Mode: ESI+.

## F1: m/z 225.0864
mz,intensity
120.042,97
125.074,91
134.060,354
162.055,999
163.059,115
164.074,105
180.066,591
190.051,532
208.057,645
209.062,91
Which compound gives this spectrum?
Likely formula C10H12N2O4 ([M+H]+, ion C10H13N2O4+). RT = 2.2 min.
Assigned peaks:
190.051 C10H8NO3+ loss of H2O + NH3
180.066 C9H10NO3+ loss of CH3NO
162.055 C9H8NO2+ loss of CH5NO2
134.060 C8H8NO+ loss of C2H5NO3

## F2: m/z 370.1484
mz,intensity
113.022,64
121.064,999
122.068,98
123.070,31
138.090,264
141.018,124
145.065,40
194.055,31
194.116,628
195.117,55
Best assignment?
Likely formula C17H23NO8 ([M+H]+, ion C17H24NO8+). Class: Organooxygen compounds. RT = 1.6 min.
Possible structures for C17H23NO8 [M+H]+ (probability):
CCC(=O)NCCc1ccc(OC2OC(C(=O)O)C(O)C(O)C2O)cc1 (in silico), p=22%
something else, p=78%
Assigned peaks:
194.116 C11H16NO2+
141.018 C6H5O4+
138.090 C8H12NO+
121.064 C8H9O+
113.022 C5H5O3+

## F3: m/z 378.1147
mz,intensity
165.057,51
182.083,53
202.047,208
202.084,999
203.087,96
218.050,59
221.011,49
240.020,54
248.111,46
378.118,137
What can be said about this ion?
Likely formula C16H21NO8 ([M+Na]+, ion C16H21NNaO8+). Class: Organooxygen compounds. Another ion of the same compound would help confirm this. RT = 0.9 min.
Assigned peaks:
378.118 C16H21NNaO8+ (precursor)
202.084 C10H13NNaO2+
202.047 C9H9NNaO3+

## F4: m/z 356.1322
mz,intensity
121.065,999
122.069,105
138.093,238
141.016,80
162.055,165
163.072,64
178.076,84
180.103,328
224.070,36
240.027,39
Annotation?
Likely formula C16H21NO8 ([M+H]+, ion C16H22NO8+). Class: Organooxygen compounds. RT = 0.9 min.
Possible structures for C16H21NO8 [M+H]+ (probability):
CC(=O)NCCc1ccc(OC2OC(C(=O)O)C(O)C(O)C2O)cc1 (in silico), p=21%
something else, p=79%
Assigned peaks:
180.103 C10H14NO2+
162.055 C9H8NO2+
121.065 C8H9O+

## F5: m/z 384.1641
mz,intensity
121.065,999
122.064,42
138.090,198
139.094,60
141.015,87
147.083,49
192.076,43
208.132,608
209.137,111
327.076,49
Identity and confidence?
Likely formula C18H25NO8 ([M+H]+, ion C18H26NO8+). Class: Organooxygen compounds. RT = 2.2 min.
Possible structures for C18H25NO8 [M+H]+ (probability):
CCCC(=O)NCCc1ccc(OC2OC(C(=O)O)C(O)C(O)C2O)cc1 (in silico), p=7%
CC(C)C(=O)NCCc1ccc(OC2OC(C(=O)O)C(O)C(O)C2O)cc1 (in silico), p=6%
something else, p=87%
Assigned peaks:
208.132 C12H18NO2+
138.090 C8H12NO+
121.065 C8H9O+

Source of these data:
Source given for the study: animalia
Mass spectrometer: maXis
Preparation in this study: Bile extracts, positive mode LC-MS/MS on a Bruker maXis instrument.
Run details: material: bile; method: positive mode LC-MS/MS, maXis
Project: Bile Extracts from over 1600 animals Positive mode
